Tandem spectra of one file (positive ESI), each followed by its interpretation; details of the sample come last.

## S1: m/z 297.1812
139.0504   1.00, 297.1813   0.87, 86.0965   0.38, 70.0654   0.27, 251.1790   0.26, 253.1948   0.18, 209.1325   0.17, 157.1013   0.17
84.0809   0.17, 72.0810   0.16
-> Ion formula C15H25N2O4+; adduct and structure open. Observed at 153 s.
Fragment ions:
70.0654 = C4H8N+
72.0810 = C4H10N+
84.0809 = C5H10N+
86.0965 = C5H12N+
139.0504 = C6H7N2O2+
157.1013 = C12H13+
297.1813 = precursor

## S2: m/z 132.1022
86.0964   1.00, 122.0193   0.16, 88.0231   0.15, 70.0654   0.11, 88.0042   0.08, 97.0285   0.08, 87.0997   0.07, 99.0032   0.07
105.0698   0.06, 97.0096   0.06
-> Likely formula C6H13NO2 ([M+H]+, ion C6H14NO2+). Class: Carboxylic acids and derivatives. Observed at 157 s.
Fragment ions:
70.0654 = C4H8N+ (C2H6O2 lost)
86.0964 = C5H12N+ (CH2O2 lost)
Structure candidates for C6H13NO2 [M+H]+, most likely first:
Leucine, CC(C)CC(N)C(=O)O 49%
Isoleucine, CCC(C)C(N)C(=O)O 8%
Norleucine, CCCCC(N)C(=O)O 3%
none of these 40%

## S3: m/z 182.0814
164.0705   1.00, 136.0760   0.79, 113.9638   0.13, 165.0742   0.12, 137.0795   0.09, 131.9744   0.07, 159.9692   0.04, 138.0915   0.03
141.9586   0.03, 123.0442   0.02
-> Ion formula C9H12NO3+; adduct and structure open. Observed at 158 s.
Fragment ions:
136.0760 = C8H10NO+ (CH2O2 lost)
164.0705 = C9H10NO2+ (H2O lost)

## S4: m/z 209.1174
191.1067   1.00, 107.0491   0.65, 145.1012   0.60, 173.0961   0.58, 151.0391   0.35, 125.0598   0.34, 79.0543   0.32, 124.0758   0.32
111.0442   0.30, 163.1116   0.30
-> Ion formula C12H17O3+; adduct and structure open. Observed at 166 s.
Fragment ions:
79.0543 = C6H7+
107.0491 = C7H7O+
111.0442 = C6H7O2+ (C6H10O lost)
125.0598 = C7H9O2+ (C5H8O lost)
145.1012 = C11H13+ (CH2O2 + H2O lost)
151.0391 = C8H7O3+ (C4H10 lost)
163.1116 = C11H15O+ (CH2O2 lost)
173.0961 = C12H13O+ (2 H2O lost)
191.1067 = C12H15O2+ (H2O lost)

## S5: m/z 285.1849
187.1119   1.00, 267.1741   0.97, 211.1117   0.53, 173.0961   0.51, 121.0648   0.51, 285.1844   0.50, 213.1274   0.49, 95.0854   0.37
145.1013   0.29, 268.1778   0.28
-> Formula only (level 4): ion C19H25O2+; adduct uncertain. Observed at 170 s.
Fragment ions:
95.0854 = C7H11+
121.0648 = C8H9O+
145.1013 = C11H13+
173.0961 = C12H13O+
187.1119 = C13H15O+ (C6H10O lost)
211.1117 = C15H15O+ (C4H10O lost)
213.1274 = C15H17O+ (C4H8O lost)
267.1741 = C19H23O+ (H2O lost)
285.1844 = precursor

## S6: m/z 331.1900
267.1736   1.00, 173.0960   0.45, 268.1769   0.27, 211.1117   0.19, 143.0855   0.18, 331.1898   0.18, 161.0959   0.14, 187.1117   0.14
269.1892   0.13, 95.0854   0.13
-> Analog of 7beta,18-Dihydroxykaurenolide (C=C1CC23CC1CCC2C1(C)CCCC2(CO)C(=O)OC(C21)C3O); mass difference -2.0157, -H2. 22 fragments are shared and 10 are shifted. Formula C20H26O4, [M+H]+. The link is tentative. Observed at 170 s.
Fragment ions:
95.0854 = C7H11+
143.0855 = C11H11+
161.0959 = C11H13O+
173.0960 = C12H13O+
211.1117 = C15H15O+
267.1736 = C19H23O+ (CH2O2 + H2O lost)
269.1892 = C19H25O+ (CH2O3 lost)
331.1898 = precursor

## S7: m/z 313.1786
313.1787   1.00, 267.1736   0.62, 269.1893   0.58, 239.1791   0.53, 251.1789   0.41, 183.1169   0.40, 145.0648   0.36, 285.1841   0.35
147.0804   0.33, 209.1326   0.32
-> Ion formula C20H25O3+; adduct and structure open. Observed at 177 s.
Fragment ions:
145.0648 = C10H9O+
147.0804 = C10H11O+
183.1169 = C14H15+
209.1326 = C16H17+
239.1791 = C18H23+ (C2H2O3 lost)
251.1789 = C19H23+ (CH2O3 lost)
267.1736 = C19H23O+ (CH2O2 lost)
269.1893 = C19H25O+ (CO2 lost)
285.1841 = C19H25O2+ (CO lost)
313.1787 = precursor

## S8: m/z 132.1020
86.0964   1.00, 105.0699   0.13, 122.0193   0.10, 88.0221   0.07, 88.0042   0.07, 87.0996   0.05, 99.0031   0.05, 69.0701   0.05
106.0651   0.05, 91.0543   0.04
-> Likely formula C6H13NO2 ([M+H]+, ion C6H14NO2+). Class: Carboxylic acids and derivatives. Observed at 181 s.
Fragment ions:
69.0701 = C5H9+ (CH5NO2 lost)
86.0964 = C5H12N+ (CH2O2 lost)
Structure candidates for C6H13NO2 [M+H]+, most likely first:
Leucine, CC(C)CC(N)C(=O)O 24%
Isoleucine, CCC(C)C(N)C(=O)O 8%
Norleucine, CCCCC(N)C(=O)O 3%
none of these 65%

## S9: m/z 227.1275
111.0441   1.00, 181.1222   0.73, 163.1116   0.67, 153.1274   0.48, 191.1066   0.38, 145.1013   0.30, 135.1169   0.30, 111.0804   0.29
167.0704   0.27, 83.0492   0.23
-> Ion formula C12H19O4+; adduct and structure open. Observed at 184 s.
Fragment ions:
83.0492 = C5H7O+
111.0441 = C6H7O2+
111.0804 = C7H11O+
135.1169 = C10H15+ (C2H4O4 lost)
145.1013 = C11H13+ (CH6O4 lost)
153.1274 = C10H17O+ (C2H2O3 lost)
163.1116 = C11H15O+ (CH2O2 + H2O lost)
167.0704 = C9H11O3+ (C3H8O lost)
181.1222 = C11H17O2+ (CH2O2 lost)
191.1066 = C12H15O2+ (2 H2O lost)

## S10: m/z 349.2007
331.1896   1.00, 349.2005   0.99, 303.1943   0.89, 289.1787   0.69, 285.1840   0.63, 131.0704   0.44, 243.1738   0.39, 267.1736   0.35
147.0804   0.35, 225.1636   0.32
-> Ion formula C20H29O5+; adduct and structure open. Observed at 186 s.
Fragment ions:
131.0704 = C6H11O3+
147.0804 = C10H11O+
225.1636 = C17H21+
243.1738 = C17H23O+
267.1736 = C19H23O+ (CH6O4 lost)
285.1840 = C19H25O2+ (CH2O2 + H2O lost)
289.1787 = C18H25O3+ (C2H4O2 lost)
303.1943 = C19H27O3+ (CH2O2 lost)
331.1896 = C20H27O4+ (H2O lost)
349.2005 = precursor

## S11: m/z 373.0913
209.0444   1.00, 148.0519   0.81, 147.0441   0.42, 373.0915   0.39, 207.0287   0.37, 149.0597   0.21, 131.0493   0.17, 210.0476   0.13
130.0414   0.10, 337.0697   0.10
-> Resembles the [M+H]+ spectrum of Cleomiscosin A (COc1cc(C2Oc3c(OC)cc4ccc(=O)oc4c3OC2CO)ccc1O, m/z 387.1074); the precursor differs by -CH2. 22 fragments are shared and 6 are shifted. So [M+H]+ of C19H16O8. Treat the relationship as a lead only. Observed at 187 s.
Fragment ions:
130.0414 = C9H6O+•
131.0493 = C9H7O+
147.0441 = C9H7O2+
148.0519 = C9H8O2+•
149.0597 = C9H9O2+
207.0287 = C10H7O5+
209.0444 = C10H9O5+
337.0697 = C19H13O6+ (2 H2O lost)
373.0915 = precursor

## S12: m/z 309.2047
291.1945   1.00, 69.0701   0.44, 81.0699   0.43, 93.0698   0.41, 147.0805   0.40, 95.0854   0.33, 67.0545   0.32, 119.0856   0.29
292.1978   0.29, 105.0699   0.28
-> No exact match. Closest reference: FA 18:2;O3 ([M+H-2H2O]+ 293.2111), shifted by +15.9949 (+O). 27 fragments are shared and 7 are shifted. Ion formula C18H29O4+. The formula is firmer than the structure. Observed at 188 s.
Fragment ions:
67.0545 = C5H7+
69.0701 = C5H9+
81.0699 = C6H9+
93.0698 = C7H9+
95.0854 = C7H11+
105.0699 = C8H9+
119.0856 = C9H11+
147.0805 = C10H11O+
291.1945 = C18H27O3+ (H2O lost)

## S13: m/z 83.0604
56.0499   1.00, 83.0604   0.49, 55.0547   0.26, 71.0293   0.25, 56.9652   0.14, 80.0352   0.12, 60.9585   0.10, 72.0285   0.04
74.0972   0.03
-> Likely formula C4H6N2 ([M+H]+, ion C4H7N2+). Observed at 190 s.
Fragment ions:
56.0499 = C3H6N+ (HCN lost)
83.0604 = precursor
Structure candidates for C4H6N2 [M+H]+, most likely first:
Fomepizole, Cc1cn[nH]c1 48%
4-methylimidazole, Cc1cnc[nH]1 6%
none of these 46%

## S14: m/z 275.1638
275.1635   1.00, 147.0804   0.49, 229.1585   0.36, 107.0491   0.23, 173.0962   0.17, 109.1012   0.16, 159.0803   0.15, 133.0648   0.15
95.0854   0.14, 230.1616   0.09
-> Ion formula C17H23O3+; adduct and structure open. Class: Prenol lipids. Observed at 190 s.
Fragment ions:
95.0854 = C7H11+
107.0491 = C7H7O+
109.1012 = C8H13+
133.0648 = C9H9O+
147.0804 = C10H11O+
159.0803 = C11H11O+
173.0962 = C12H13O+
229.1585 = C16H21O+ (CH2O2 lost)
275.1635 = precursor

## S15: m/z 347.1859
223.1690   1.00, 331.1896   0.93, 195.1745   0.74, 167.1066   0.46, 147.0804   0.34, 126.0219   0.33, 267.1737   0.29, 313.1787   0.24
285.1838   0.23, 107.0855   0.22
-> Ion formula C20H27O5+; adduct and structure open. Observed at 191 s.
Fragment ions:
107.0855 = C8H11+
147.0804 = C10H11O+
167.1066 = C10H15O2+
195.1745 = C13H23O+
223.1690 = C14H23O2+
267.1737 = C19H23O+ (CH4O4 lost)
285.1838 = C19H25O2+ (CH2O3 lost)

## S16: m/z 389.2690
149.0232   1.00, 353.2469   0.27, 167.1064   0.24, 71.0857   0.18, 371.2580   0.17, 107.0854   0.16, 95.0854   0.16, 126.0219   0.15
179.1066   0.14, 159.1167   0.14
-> The ion is best explained as C24H37O4+. Observed at 197 s.
Fragment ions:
71.0857 = C5H11+
95.0854 = C7H11+
107.0854 = C8H11+
149.0232 = C8H5O3+
159.1167 = C12H15+
167.1064 = C10H15O2+
179.1066 = C11H15O2+
353.2469 = C24H33O2+ (2 H2O lost)
371.2580 = C24H35O3+ (H2O lost)

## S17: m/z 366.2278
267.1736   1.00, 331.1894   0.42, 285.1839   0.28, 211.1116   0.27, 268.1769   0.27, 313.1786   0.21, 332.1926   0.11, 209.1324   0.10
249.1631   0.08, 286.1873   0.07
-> Likely formula C20H28O5 ([M+NH4]+, ion C20H32NO5+). Class: Prenol lipids. Observed at 198 s.
Fragment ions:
249.1631 = C19H21+
267.1736 = C19H23O+ (CH9NO4 lost)
285.1839 = C19H25O2+ (CH7NO3 lost)
313.1786 = C20H25O3+ (2 H2O + NH3 lost)
331.1894 = C20H27O4+ (H2O + NH3 lost)

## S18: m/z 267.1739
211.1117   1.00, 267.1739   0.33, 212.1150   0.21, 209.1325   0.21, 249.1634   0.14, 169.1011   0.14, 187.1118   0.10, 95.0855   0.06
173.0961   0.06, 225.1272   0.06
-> Ion formula C19H23O+; adduct and structure open. Observed at 200 s.
Fragment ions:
95.0855 = C7H11+
169.1011 = C13H13+ (C6H10O lost)
173.0961 = C12H13O+ (C7H10 lost)
187.1118 = C13H15O+ (C6H8 lost)
209.1325 = C16H17+ (C3H6O lost)
211.1117 = C15H15O+ (C4H8 lost)
225.1272 = C16H17O+ (C3H6 lost)
249.1634 = C19H21+ (H2O lost)
267.1739 = precursor

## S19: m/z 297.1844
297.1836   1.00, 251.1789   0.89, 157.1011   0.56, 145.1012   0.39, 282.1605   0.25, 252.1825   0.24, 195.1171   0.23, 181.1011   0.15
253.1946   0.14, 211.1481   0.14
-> Ion formula C20H25O2+; adduct and structure open. Observed at 204 s.
Fragment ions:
145.1012 = C11H13+
157.1011 = C12H13+
181.1011 = C14H13+
195.1171 = C15H15+
211.1481 = C16H19+ (C4H6O2 lost)
251.1789 = C19H23+ (CH2O2 lost)
253.1946 = C19H25+ (CO2 lost)
282.1605 = C19H22O2+•
297.1836 = precursor
Structure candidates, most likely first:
CC(C)(O)c1ccc2c(c1)C(O)CC1C(C)(C(=O)O)CCCC21C as [M+H-2H2O]+ 19%
C=C(C)c1ccc2c(c1)C=CC1C(C)(C(=O)O)CCCC21C as [M+H]+ 5%
none of these 76%

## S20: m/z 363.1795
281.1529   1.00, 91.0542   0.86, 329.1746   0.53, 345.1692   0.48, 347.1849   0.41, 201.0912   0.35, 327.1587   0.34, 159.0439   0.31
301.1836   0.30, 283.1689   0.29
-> Likely formula C20H26O6 ([M+H]+, ion C20H27O6+). Observed at 207 s.
Fragment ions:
91.0542 = C7H7+
159.0439 = C10H7O2+
201.0912 = C13H13O2+
281.1529 = C19H21O2+ (CH6O4 lost)
283.1689 = C19H23O2+ (CH4O4 lost)
327.1587 = C20H23O4+ (2 H2O lost)
345.1692 = C20H25O5+ (H2O lost)

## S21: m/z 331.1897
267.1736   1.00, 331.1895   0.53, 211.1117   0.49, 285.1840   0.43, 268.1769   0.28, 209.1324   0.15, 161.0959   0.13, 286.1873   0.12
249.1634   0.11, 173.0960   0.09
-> Ion formula C20H27O4+; adduct and structure open. Class: Prenol lipids. Observed at 208 s.
Fragment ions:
161.0959 = C11H13O+
173.0960 = C12H13O+
209.1324 = C16H17+
211.1117 = C15H15O+
249.1634 = C19H21+ (CH6O4 lost)
267.1736 = C19H23O+ (CH2O2 + H2O lost)
285.1840 = C19H25O2+ (CH2O2 lost)
331.1895 = precursor

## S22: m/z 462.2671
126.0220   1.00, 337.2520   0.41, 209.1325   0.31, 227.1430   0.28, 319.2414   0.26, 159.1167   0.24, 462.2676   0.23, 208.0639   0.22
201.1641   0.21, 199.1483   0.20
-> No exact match. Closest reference: (((7a,12b)-7,12-dihydroxy-24-oxocholan-24-yl)amino)ethanesulfonic acid, CC(CCC(=O)NCCS(=O)(=O)O)C1CCC2C3C(O)CC4CCCCC4(C)C3CC(O)C12C ([M+H-2H2O]+ 464.2829), shifted by -2.0157 (-H2). (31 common, 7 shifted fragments) That gives C26H40NO4S+. The link is tentative. Observed at 214 s.
Fragment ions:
126.0220 = C2H8NO3S+
159.1167 = C12H15+
199.1483 = C15H19+
201.1641 = C15H21+
208.0639 = C7H14NO4S+
209.1325 = C16H17+
227.1430 = C16H19O+
319.2414 = C24H31+
337.2520 = C24H33O+
462.2676 = precursor

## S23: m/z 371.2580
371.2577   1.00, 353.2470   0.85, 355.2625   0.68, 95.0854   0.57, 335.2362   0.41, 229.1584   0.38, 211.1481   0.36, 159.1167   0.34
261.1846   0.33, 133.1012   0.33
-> Ion formula C24H35O3+; adduct and structure open. Class: Steroids and steroid derivatives. Observed at 217 s.
Fragment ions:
95.0854 = C7H11+
133.1012 = C10H13+
159.1167 = C12H15+
211.1481 = C16H19+
229.1584 = C16H21O+
261.1846 = C17H25O2+
335.2362 = C24H31O+ (2 H2O lost)
353.2470 = C24H33O2+ (H2O lost)
371.2577 = precursor

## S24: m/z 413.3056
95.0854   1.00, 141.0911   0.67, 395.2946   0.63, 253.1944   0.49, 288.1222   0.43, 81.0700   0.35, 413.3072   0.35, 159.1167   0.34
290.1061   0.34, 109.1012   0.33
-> Ion formula C27H41O3+; adduct and structure open. Class: Steroids and steroid derivatives. Observed at 218 s.
Fragment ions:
81.0700 = C6H9+
95.0854 = C7H11+
109.1012 = C8H13+
141.0911 = C8H13O2+
159.1167 = C12H15+
253.1944 = C19H25+
395.2946 = C27H39O2+ (H2O lost)
413.3072 = precursor

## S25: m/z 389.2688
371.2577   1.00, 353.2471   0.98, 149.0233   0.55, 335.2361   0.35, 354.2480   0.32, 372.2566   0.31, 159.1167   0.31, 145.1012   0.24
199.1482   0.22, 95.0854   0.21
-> Ion formula C24H37O4+; adduct and structure open. Class: Steroids and steroid derivatives. Observed at 219 s.
Fragment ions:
95.0854 = C7H11+
145.1012 = C11H13+
149.0233 = C8H5O3+
159.1167 = C12H15+
199.1482 = C15H19+
335.2361 = C24H31O+ (3 H2O lost)
353.2471 = C24H33O2+ (2 H2O lost)
371.2577 = C24H35O3+ (H2O lost)

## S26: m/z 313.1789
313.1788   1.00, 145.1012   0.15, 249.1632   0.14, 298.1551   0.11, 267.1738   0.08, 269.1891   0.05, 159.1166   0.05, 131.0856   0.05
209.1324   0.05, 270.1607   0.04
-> Ion formula C20H25O3+; adduct and structure open. Observed at 221 s.
Fragment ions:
131.0856 = C10H11+
145.1012 = C11H13+
159.1166 = C12H15+
209.1324 = C16H17+
249.1632 = C19H21+ (CH2O2 + H2O lost)
267.1738 = C19H23O+ (CH2O2 lost)
269.1891 = C19H25O+ (CO2 lost)
270.1607 = C18H22O2+•
298.1551 = C19H22O3+•
313.1788 = precursor

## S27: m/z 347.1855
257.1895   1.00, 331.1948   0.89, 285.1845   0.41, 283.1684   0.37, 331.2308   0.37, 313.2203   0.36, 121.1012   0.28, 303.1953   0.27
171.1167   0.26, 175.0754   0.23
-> Ion formula C20H27O5+; adduct and structure open. Observed at 222 s.
Fragment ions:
121.1012 = C9H13+
171.1167 = C13H15+
175.0754 = C11H11O2+
257.1895 = C18H25O+ (C2H2O4 lost)
283.1684 = C19H23O2+ (CH2O2 + H2O lost)
285.1845 = C19H25O2+ (CH2O3 lost)
303.1953 = C19H27O3+ (CO2 lost)

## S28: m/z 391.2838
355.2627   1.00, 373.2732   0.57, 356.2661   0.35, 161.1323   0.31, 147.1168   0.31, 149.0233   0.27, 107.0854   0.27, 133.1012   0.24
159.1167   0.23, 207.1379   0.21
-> Putatively cholic acid (C24H40O5, [M+H-H2O]+): CC(CCC(=O)O)C1CCC2C3C(O)CC4CC(O)CCC4(C)C3CC(O)C12C The spectrum does not separate it from Muricholic acid (CC(CCC(=O)O)C1CCC2C3C(O)C(O)C4CC(O)CCC4(C)C3CCC12C). Belongs to Steroids and steroid derivatives. Observed at 230 s.
Fragment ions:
107.0854 = C8H11+
133.1012 = C10H13+
147.1168 = C11H15+
159.1167 = C12H15+
161.1323 = C12H17+
207.1379 = C13H19O2+
355.2627 = C24H35O2+ (2 H2O lost)
373.2732 = C24H37O3+ (H2O lost)

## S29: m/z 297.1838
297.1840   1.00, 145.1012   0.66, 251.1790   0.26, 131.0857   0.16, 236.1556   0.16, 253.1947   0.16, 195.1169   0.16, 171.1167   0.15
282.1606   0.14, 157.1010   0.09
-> Ion formula C20H25O2+; adduct and structure open. Observed at 230 s.
Fragment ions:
131.0857 = C10H11+
145.1012 = C11H13+
157.1010 = C12H13+
171.1167 = C13H15+
195.1169 = C15H15+
236.1556 = C18H20+•
251.1790 = C19H23+ (CH2O2 lost)
253.1947 = C19H25+ (CO2 lost)
282.1606 = C19H22O2+•
297.1840 = precursor

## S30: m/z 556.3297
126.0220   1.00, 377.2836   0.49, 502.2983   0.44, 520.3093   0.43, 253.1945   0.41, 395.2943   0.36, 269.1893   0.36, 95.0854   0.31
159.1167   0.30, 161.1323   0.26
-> Likely formula C29H49NO7S ([M+H]+, ion C29H50NO7S+). Class: Steroids and steroid derivatives. Observed at 231 s.
Fragment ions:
95.0854 = C7H11+
126.0220 = C2H8NO3S+
159.1167 = C12H15+
161.1323 = C12H17+
253.1945 = C19H25+
269.1893 = C19H25O+
377.2836 = C27H37O+
395.2943 = C27H39O2+
502.2983 = C29H44NO4S+ (3 H2O lost)
520.3093 = C29H46NO5S+ (2 H2O lost)

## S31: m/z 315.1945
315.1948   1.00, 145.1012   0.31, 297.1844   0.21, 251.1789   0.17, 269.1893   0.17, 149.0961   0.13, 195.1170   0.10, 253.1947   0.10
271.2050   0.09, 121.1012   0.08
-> Ion formula C20H27O3+; adduct and structure open. Class: Prenol lipids. Observed at 231 s.
Fragment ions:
121.1012 = C9H13+
145.1012 = C11H13+
149.0961 = C10H13O+
195.1170 = C15H15+
251.1789 = C19H23+ (CH2O2 + H2O lost)
253.1947 = C19H25+ (CH2O3 lost)
269.1893 = C19H25O+ (CH2O2 lost)
271.2050 = C19H27O+ (CO2 lost)
297.1844 = C20H25O2+ (H2O lost)
315.1948 = precursor

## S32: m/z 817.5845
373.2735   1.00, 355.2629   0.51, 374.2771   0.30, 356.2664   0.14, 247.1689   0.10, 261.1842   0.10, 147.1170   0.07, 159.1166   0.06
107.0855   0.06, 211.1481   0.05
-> Ion formula C48H81O10+; adduct and structure open. Class: Steroids and steroid derivatives. Observed at 232 s.
Fragment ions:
107.0855 = C8H11+
147.1170 = C11H15+
159.1166 = C12H15+
211.1481 = C16H19+
247.1689 = C16H23O2+
261.1842 = C17H25O2+
355.2629 = C24H35O2+
373.2735 = C24H37O3+
Structure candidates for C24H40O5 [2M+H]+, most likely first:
cholic acid, CC(CCC(=O)O)C1CCC2C3C(O)CC4CC(O)CCC4(C)C3CC(O)C12C 30%
none of these 70%

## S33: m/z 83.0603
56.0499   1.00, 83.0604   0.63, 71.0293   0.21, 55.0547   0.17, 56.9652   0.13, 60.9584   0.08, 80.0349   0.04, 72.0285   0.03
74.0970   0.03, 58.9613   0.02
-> Likely formula C4H6N2 ([M+H]+, ion C4H7N2+). Observed at 238 s.
Fragment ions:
56.0499 = C3H6N+ (HCN lost)
83.0604 = precursor
Structure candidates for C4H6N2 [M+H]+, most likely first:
Fomepizole, Cc1cn[nH]c1 48%
4-methylimidazole, Cc1cnc[nH]1 6%
none of these 46%

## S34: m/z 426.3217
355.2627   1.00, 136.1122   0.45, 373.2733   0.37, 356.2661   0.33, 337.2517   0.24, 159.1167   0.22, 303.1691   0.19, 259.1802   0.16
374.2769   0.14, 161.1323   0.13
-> Ion formula C24H44NO5+; adduct and structure open. Class: Steroids and steroid derivatives. Observed at 238 s.
Fragment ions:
159.1167 = C12H15+
161.1323 = C12H17+
337.2517 = C24H33O+ (H11NO4 lost)
355.2627 = C24H35O2+ (H9NO3 lost)
373.2733 = C24H37O3+ (2 H2O + NH3 lost)

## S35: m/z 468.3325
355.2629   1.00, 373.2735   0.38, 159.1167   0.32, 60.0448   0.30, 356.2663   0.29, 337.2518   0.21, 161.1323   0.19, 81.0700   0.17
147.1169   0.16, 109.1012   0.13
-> Ion formula C26H46NO6+; adduct and structure open. Class: Steroids and steroid derivatives. Observed at 240 s.
Fragment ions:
81.0700 = C6H9+
109.1012 = C8H13+
147.1169 = C11H15+
159.1167 = C12H15+
161.1323 = C12H17+
337.2518 = C24H33O+
355.2629 = C24H35O2+
373.2735 = C24H37O3+ (C2H9NO3 lost)

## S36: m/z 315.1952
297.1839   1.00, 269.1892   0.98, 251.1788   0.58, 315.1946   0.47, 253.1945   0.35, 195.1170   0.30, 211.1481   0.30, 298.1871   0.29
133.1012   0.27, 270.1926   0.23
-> Ion formula C20H27O3+; adduct and structure open. Class: Prenol lipids. Observed at 242 s.
Fragment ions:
133.1012 = C10H13+
195.1170 = C15H15+
211.1481 = C16H19+
251.1788 = C19H23+ (CH2O2 + H2O lost)
253.1945 = C19H25+ (CH2O3 lost)
269.1892 = C19H25O+ (CH2O2 lost)
297.1839 = C20H25O2+ (H2O lost)
315.1946 = precursor

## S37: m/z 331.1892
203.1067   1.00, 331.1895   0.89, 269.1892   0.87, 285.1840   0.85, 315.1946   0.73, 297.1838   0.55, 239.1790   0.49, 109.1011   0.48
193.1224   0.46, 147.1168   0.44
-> Ion formula C20H27O4+; adduct and structure open. Class: Prenol lipids. Observed at 243 s.
Fragment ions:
109.1011 = C8H13+
147.1168 = C11H15+
193.1224 = C12H17O2+
203.1067 = C13H15O2+
239.1790 = C18H23+ (C2H4O4 lost)
269.1892 = C19H25O+ (CH2O3 lost)
285.1840 = C19H25O2+ (CH2O2 lost)
331.1895 = precursor

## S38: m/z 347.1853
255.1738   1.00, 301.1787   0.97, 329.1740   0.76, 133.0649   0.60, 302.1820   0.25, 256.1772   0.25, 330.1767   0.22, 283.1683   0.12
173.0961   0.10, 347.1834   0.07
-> Likely formula C20H26O5 ([M+H]+, ion C20H27O5+). Observed at 244 s.
Fragment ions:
133.0649 = C9H9O+
173.0961 = C12H13O+
255.1738 = C18H23O+ (C2H4O4 lost)
283.1683 = C19H23O2+ (CH2O2 + H2O lost)
301.1787 = C19H25O3+ (CH2O2 lost)
329.1740 = C20H25O4+ (H2O lost)
347.1834 = precursor

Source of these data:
Organism: Mus musculus
Mass spectrometer: Q-Exactive
Preparation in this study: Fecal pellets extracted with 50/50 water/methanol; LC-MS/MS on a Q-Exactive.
This injection: medium: high-fat diet; latitude and longitude as deposited: 32.84 N, 117.26 W; treatment: intermittent hypoxia (IHH); time: collection 9; dose: 8 weeks; setting: In chamber; cage: 2; material: feces; genotype: LDLR knockout; extract: 50/50 water/methanol
Data set: Mouse Fecal Metabolites
MassIVE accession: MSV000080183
